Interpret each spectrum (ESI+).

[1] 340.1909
84.081,148 "C5H10N+"
85.089,39
86.097,96 "C5H12N+"
103.054,192 "C8H7+"
112.076,1000 "C6H10NO+"
131.049,759 "C9H7O+"
135.044,36
138.091,168 "C8H12NO+"
161.060,342 "C10H9O2+"
164.107,142 "C10H14NO+"
178.123,45 "C11H16NO+"
179.130,436 "C11H17NO+•"
227.106,56 "C15H15O2+"
340.191,954 "C21H26NO3+ precursor"
Annotation: The ion is C21H26NO3+. Likely class: Benzodioxoles. Elutes at 409 s.

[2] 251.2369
79.054,307 "C6H7+"
81.070,961 "C6H9+"
83.086,327 "C6H11+"
93.070,442 "C7H9+"
95.085,973 "C7H11+"
107.085,355 "C8H11+"
109.101,421 "C8H13+"
121.101,780
135.117,537
167.085,650
195.080,396
223.075,469
233.226,358 "C17H29+ loss of H2O"
251.237,1000 "C17H31O+ precursor"
Annotation: The ion is C17H31O+. Elutes at 401 s.

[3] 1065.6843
71.073,19
81.070,20
83.086,15
86.096,164 "C5H12N+"
95.085,12
104.107,1000 "C5H14NO+"
146.982,148 "C2H5NaO4P+"
339.290,55
485.263,386
544.337,484
Annotation: The ion is C52H104N2NaO14P2+. Likely class: Glycerophospholipids. Elutes at 426 s.

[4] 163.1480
79.054,304 "C6H7+ loss of C6H12"
81.070,808 "C6H9+ loss of C6H10"
83.086,105 "C6H11+ loss of C6H8"
91.054,68 "C7H7+ loss of C5H12"
93.070,460 "C7H9+ loss of C5H10"
95.049,28
95.085,522 "C7H11+ loss of C5H8"
105.070,33 "C8H9+ loss of C4H10"
107.085,679 "C8H11+ loss of C4H8"
109.065,17
109.101,26
121.101,650
135.117,119
163.148,1000 "C12H19+ precursor"
Annotation: The ion is C12H19+. Elutes at 398 s.

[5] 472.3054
81.070,41 "C6H9+"
85.028,26
95.085,39
104.049,32
132.044,92 "C8H6NO+"
134.060,222 "C8H8NO+"
153.042,86
160.039,86 "C9H6NO2+"
178.050,639 "C9H8NO3+"
196.060,1000 "C9H10NO4+"
372.253,42 "C23H34NO3+"
412.285,26
454.296,30
472.305,821 "C28H42NO5+ precursor"
Annotation: Formula only (level 4): C28H41NO5, [M+H]+. Elutes at 412 s.

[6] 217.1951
79.054,271 "C6H7+"
81.070,238 "C6H9+"
83.086,178 "C6H11+"
91.054,467 "C7H7+"
93.070,462 "C7H9+"
95.085,294 "C7H11+"
105.070,247 "C8H9+"
119.085,273 "C9H11+ loss of C7H14"
121.101,204
133.101,365
135.117,188
147.117,299 "C11H15+ loss of C5H10"
161.132,473 "C12H17+ loss of C4H8"
217.195,1000 "C16H25+ precursor"
Annotation: The ion is C16H25+. Elutes at 395 s.

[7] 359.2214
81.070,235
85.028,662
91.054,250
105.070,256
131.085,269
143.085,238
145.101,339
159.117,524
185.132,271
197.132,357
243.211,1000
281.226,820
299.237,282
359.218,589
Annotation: No annotation. Elutes at 395 s.

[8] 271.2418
81.070,199 "C6H9+"
95.086,236 "C7H11+"
107.085,187 "C8H11+"
109.101,229 "C8H13+"
119.085,152 "C9H11+"
121.101,162
149.132,136 "C11H17+"
159.117,125 "C12H15+"
161.132,203 "C12H17+"
163.148,129 "C12H19+"
175.148,140 "C13H19+ loss of C7H12"
201.164,132 "C15H21+ loss of C5H10"
215.179,177 "C16H23+ loss of C4H8"
271.242,1000 "C20H31+ precursor"
Annotation: The ion is C20H31+. Elutes at 425 s.

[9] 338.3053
81.033,56
81.070,228 "C6H9+"
83.085,75 "C6H11+"
93.070,62 "C7H9+"
95.086,203 "C7H11+"
105.070,36 "C8H9+"
107.085,55 "C8H11+"
109.101,97 "C8H13+"
121.101,89
123.117,44
285.257,38 "C21H33+ loss of 2 H2O + NH3"
303.267,107 "C21H35O+ loss of H2O + NH3"
320.295,593 "C21H38NO+ loss of H2O"
338.305,1000 "C21H40NO2+ precursor"
Annotation: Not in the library, but it fragments like rosiptor (C=C1CCC2C(CN)C(C3(C)CCC(O)CC3CO)CCC12C) offset by +16.0313 = +CH4. (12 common, 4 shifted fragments) Formula C21H39NO2, [M+H]+. The formula is firmer than the structure. Elutes at 394 s.

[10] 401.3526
81.070,70 "C6H9+"
82.065,88 "C5H8N+"
84.081,674 "C5H10N+"
86.096,323 "C5H12N+"
93.070,40 "C7H9+"
95.085,66 "C7H11+"
96.044,42 "C5H6NO+"
110.060,56 "C6H8NO+"
122.060,96 "C7H8NO+"
149.096,49 "C10H13O+"
150.092,41 "C9H12NO+"
383.341,48 "C26H43N2+ loss of H2O"
384.326,232 "C26H42NO+ loss of NH3"
401.353,1000 "C26H45N2O+ precursor"
Annotation: Best ion formula, uncertain: C26H45N2O+. Elutes at 406 s.

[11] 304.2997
81.070,31
91.054,875 "C7H7+"
93.070,22
95.085,23
107.085,23
119.085,25
121.101,27
122.104,21
134.104,20
190.167,20
212.237,299 "C14H30N+ loss of C7H8"
230.198,42
286.224,25
304.300,1000 "C21H38N+ precursor"
Annotation: [M]+ of C21H38N: Benzododecinium, CCCCCCCCCCCC[N+](C)(C)Cc1ccccc1, or an isomer much like it. Elutes at 400 s.
Chance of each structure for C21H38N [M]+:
Benzododecinium, CCCCCCCCCCCC[N+](C)(C)Cc1ccccc1 (0.47)
other (0.53)

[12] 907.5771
71.086,57 "C5H11+"
81.070,21
83.086,27
85.101,40
95.085,52 "C7H11+"
97.101,20
98.984,23
109.101,27
155.010,38
282.279,87 "C18H36NO+"
313.273,1000 "C19H37O3+"
393.240,75 "C19H38O6P+"
436.282,315 "C21H43NO6P+"
454.292,382 "C21H45NO7P+"
Annotation: The ion is C42H89N2O14P2+. Elutes at 398 s.

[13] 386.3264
71.086,31
81.070,18
85.028,1000 "C4H5O2+"
85.101,22
86.060,169 "C4H8NO+"
87.044,17
95.086,20
104.070,36
109.101,14
144.102,22
225.221,31
327.252,76 "C19H35O4+ loss of C3H9N"
368.313,34
386.326,444 "C22H44NO4+ precursor"
Annotation: acylcarnitine; CAR 15:0; C22H43NO4; [M+H]+. Elutes at 407 s.

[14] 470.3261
79.054,91 "C6H7+"
81.070,73 "C6H9+"
85.028,1000 "C4H5O2+"
91.054,107 "C7H7+"
93.070,68 "C7H9+"
95.085,59 "C7H11+"
98.984,41
105.070,72 "C8H9+"
117.070,50 "C9H9+"
119.085,35
129.070,39
131.085,55 "C10H11+"
155.010,51
470.326,381 "C29H44NO4+ precursor"
Annotation: The ion is C29H44NO4+. Elutes at 428 s.

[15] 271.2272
81.070,628 "C6H9+"
83.086,333 "C6H11+"
85.101,1000 "C6H13+"
95.085,751 "C7H11+"
97.101,402 "C7H13+"
107.085,473 "C8H11+"
109.101,452 "C8H13+"
113.096,886 "C7H13O+"
119.085,253 "C9H11+"
121.101,270
123.117,252
133.101,300
161.132,264
217.195,296 "C16H25+ loss of 3 H2O"
Annotation: C16H31O3+; most likely C16H30O3 as [M+H]+. No structure assigned. Elutes at 422 s.
Chance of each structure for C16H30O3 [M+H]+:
10-keto palmitic acid, CCCCCCC(=O)CCCCCCCCC(=O)O (0.30)
other (0.70)

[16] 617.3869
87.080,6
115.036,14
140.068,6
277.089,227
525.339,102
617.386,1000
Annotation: No annotation. Elutes at 421 s.

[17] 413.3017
70.029,54 "C3H4NO+"
81.070,34
83.086,29
95.086,28
97.101,21
116.034,402 "C4H6NO3+"
121.101,21
135.080,45 "C9H11O+"
145.061,1000 "C5H9N2O3+"
175.112,51 "C12H15O+"
187.072,40 "C7H11N2O4+"
189.127,29
395.291,110 "C22H39N2O4+ loss of H2O"
413.300,138 "C22H41N2O5+ precursor"
Annotation: The ion is C22H41N2O5+. Elutes at 410 s.

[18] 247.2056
79.054,406 "C6H7+"
81.034,1000 "C5H5O+"
81.070,535 "C6H9+"
83.049,214 "C5H7O+"
91.054,330 "C7H7+"
93.070,356 "C7H9+"
95.049,174 "C6H7O+"
95.085,418 "C7H11+"
98.984,480
105.070,202 "C8H9+"
107.085,197 "C8H11+"
109.101,170 "C8H13+"
121.101,174
247.205,628 "C17H27O+ precursor"
Annotation: The ion is C17H27O+. Elutes at 422 s.

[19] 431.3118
81.070,97 "C6H9+"
106.050,501 "C3H8NO3+"
116.034,321 "C4H6NO3+"
137.060,92 "C8H9O2+"
145.061,1000 "C5H9N2O3+"
149.096,135 "C10H13O+"
150.099,98
151.075,157 "C9H11O2+"
177.091,158 "C11H13O2+"
280.263,177 "C18H34NO+"
298.274,263 "C18H36NO2+"
326.269,337 "C19H36NO3+"
395.290,205 "C22H39N2O4+ loss of 2 H2O"
413.302,405 "C22H41N2O5+ loss of H2O"
Annotation: C22H43N2O6+; most likely C22H42N2O6 as [M+H]+. No structure assigned. Elutes at 406 s.
Chance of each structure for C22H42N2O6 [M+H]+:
N-3-hydroxy-13-methyl-hexadecanoyl glycyl-serine, CC(C)CCCCCCCCCCCC(O)CC(=O)NCC(=O)NC(CO)C(=O)O (0.30)
CCCCCCCCCCCCCCC(O)CC(=O)NCC(=O)NC(CO)C(=O)O (in silico) (0.03)
CCCC(C)CCCCCCCCCC(O)CC(=O)NCC(=O)NC(CO)C(=O)O (0.03)
other (0.64)

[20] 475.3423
81.070,93 "C6H9+"
95.086,91 "C7H11+"
107.085,48 "C8H11+"
109.101,71 "C8H13+"
137.096,89 "C9H13O+"
149.096,101 "C10H13O+"
165.091,1000 "C10H13O2+"
177.090,70 "C11H13O2+"
191.107,68 "C12H15O2+"
203.107,143 "C13H15O2+"
205.122,211 "C13H17O2+"
217.123,57 "C14H17O2+"
421.311,48 "C29H41O2+ loss of 3 H2O"
439.319,221 "C29H43O3+ loss of 2 H2O"
Annotation: The ion is C29H47O5+. Elutes at 413 s.

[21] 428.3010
79.054,199 "C6H7+"
81.034,429 "C5H5O+"
81.070,225 "C6H9+"
91.054,183 "C7H7+"
93.070,195 "C7H9+"
95.086,202 "C7H11+"
121.065,275 "C8H9O+"
125.096,1000 "C8H13O+"
131.086,182 "C10H11+"
145.101,154 "C11H13+"
151.112,150 "C10H15O+"
159.117,149 "C12H15+"
177.127,231 "C12H17O+"
315.232,321 "C21H31O2+"
Annotation: Best ion formula, uncertain: C23H42NO6+. Elutes at 410 s.

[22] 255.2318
71.086,646 "C5H11+"
81.070,865 "C6H9+"
83.086,1000 "C6H11+"
93.070,445 "C7H9+"
95.086,722 "C7H11+"
97.065,413 "C6H9O+"
97.101,753 "C7H13+"
107.086,489 "C8H11+"
109.101,419 "C8H13+"
121.101,539
135.117,606
149.133,529
219.211,868 "C16H27+ loss of 2 H2O"
237.221,453 "C16H29O+ loss of H2O"
Annotation: The ion is C16H31O2+. Elutes at 420 s.

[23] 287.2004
131.049,56 "C9H7O+"
149.060,296 "C9H9O2+"
157.065,73 "C11H9O+"
163.075,219 "C10H11O2+"
165.091,65 "C10H13O2+"
175.075,138 "C11H11O2+"
189.091,69 "C12H13O2+ loss of C7H14"
191.106,1000 "C12H15O2+ loss of C7H12"
203.107,81 "C13H15O2+ loss of C6H12"
205.122,754 "C13H17O2+ loss of C6H10"
217.122,554 "C14H17O2+ loss of C5H10"
231.138,118 "C15H19O2+ loss of C4H8"
245.153,254 "C16H21O2+ loss of C3H6"
287.201,334 "C19H27O2+ precursor"
Annotation: The ion is C19H27O2+. Elutes at 425 s.

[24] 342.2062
79.054,48 "C6H7+"
84.081,113 "C5H10N+"
86.096,708 "C5H12N+"
98.096,105 "C6H12N+"
112.076,192 "C6H10NO+"
131.049,129 "C9H7O+"
135.044,1000 "C8H7O2+"
138.091,47 "C8H12NO+"
157.065,39
161.060,134 "C10H9O2+"
171.116,38
199.111,92 "C14H15O+"
229.122,472 "C15H17O2+"
342.206,832 "C21H28NO3+ precursor"
Annotation: The ion is C21H28NO3+. Likely class: Benzodioxoles. Elutes at 428 s.

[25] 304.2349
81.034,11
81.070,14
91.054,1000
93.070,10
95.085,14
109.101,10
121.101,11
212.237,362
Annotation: Not annotated. Elutes at 402 s.

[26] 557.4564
81.070,229 "C6H9+"
93.070,77 "C7H9+"
95.086,202 "C7H11+"
105.070,175 "C8H9+"
109.101,105 "C8H13+"
119.086,181 "C9H11+"
131.086,85 "C10H11+"
133.101,88
145.101,97 "C11H13+"
161.132,78 "C12H17+"
175.148,87 "C13H19+"
521.435,116 "C36H57O2+ loss of 2 H2O"
539.442,76
557.456,1000 "C36H61O4+ precursor"
Annotation: Best ion formula, uncertain: C36H61O4+. Elutes at 411 s.

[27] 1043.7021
71.073,20
86.096,321 "C5H12N+"
104.107,904 "C5H14NO+"
125.000,141 "C2H6O4P+"
184.073,1000 "C5H15NO4P+"
339.290,12
504.343,80 "C26H51NO6P+"
522.355,606
Annotation: The ion is C52H105N2O14P2+. Elutes at 426 s.

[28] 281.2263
129.070,77 "C10H9+"
141.070,203 "C11H9+"
143.086,87 "C11H11+"
155.085,229 "C12H11+"
159.117,81 "C12H15+"
169.101,136 "C13H13+"
183.117,97 "C14H15+ loss of C7H14"
185.132,138 "C14H17+ loss of C7H12"
197.132,397 "C15H17+ loss of C6H12"
199.148,78 "C15H19+ loss of C6H10"
211.148,260 "C16H19+ loss of C5H10"
225.164,331 "C17H21+ loss of C4H8"
239.180,103 "C18H23+ loss of C3H6"
281.226,1000 "C21H29+ precursor"
Annotation: The ion is C21H29+. Elutes at 396 s.

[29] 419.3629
81.070,57 "C6H9+"
82.065,83 "C5H8N+"
84.081,543 "C5H10N+"
86.096,326 "C5H12N+"
93.070,37
95.085,52 "C7H11+"
96.044,39
110.060,42 "C6H8NO+"
122.060,69 "C7H8NO+"
165.091,35
328.264,45
383.343,46 "C26H43N2+ loss of 2 H2O"
384.326,244 "C26H42NO+ loss of H2O + NH3"
401.352,1000 "C26H45N2O+ loss of H2O"
Annotation: The ion is C26H47N2O2+. Elutes at 406 s.

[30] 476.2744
71.086,43 "C5H11+"
95.085,57 "C7H11+"
109.101,40 "C8H13+"
120.966,120
137.096,57
145.998,38 "C2H6NNaO3P+"
165.091,613
166.094,95
195.003,103 "C3H9NaO6P+"
313.273,314 "C19H37O3+"
353.266,37 "C19H38NaO4+"
415.222,224 "C19H37NaO6P+ loss of C2H7NO"
433.232,1000 "C19H39NaO7P+ loss of C2H5N"
476.274,247 "C21H44NNaO7P+ precursor"
Annotation: [M+Na]+ of C21H44NO7P. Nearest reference: LPE 16:0; the fit is partial. Branching and the place of the chain on the backbone are not determined. Elutes at 396 s.

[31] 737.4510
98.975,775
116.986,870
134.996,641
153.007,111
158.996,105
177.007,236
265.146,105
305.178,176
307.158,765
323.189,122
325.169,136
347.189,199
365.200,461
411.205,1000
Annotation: Unassigned. Elutes at 398 s.

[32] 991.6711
71.073,15
86.096,283 "C5H12N+"
104.107,910 "C5H14NO+"
125.000,116 "C2H6O4P+"
184.073,1000 "C5H15NO4P+"
313.274,19
478.330,88 "C24H49NO6P+"
496.339,606 "C24H51NO7P+"
510.355,11
991.670,11 "C48H101N2O14P2+ precursor"
Annotation: The ion is C48H101N2O14P2+. Elutes at 403 s.

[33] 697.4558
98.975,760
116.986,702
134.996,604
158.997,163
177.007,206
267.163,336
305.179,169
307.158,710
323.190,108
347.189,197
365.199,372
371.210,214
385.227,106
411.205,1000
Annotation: Unknown. Elutes at 400 s.

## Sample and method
The study covers: Homo sapiens, Solanum lycopersicum
Acquired on: Q Exactive
Extract: 70/30 methanol/water, SPE
Group: mixture percent fecal 1_fecal 2_tomato_serum: 100_0_0_0
Method: C18 chromatography, positive mode, Q Exactive
Material: human fecal extract
Study: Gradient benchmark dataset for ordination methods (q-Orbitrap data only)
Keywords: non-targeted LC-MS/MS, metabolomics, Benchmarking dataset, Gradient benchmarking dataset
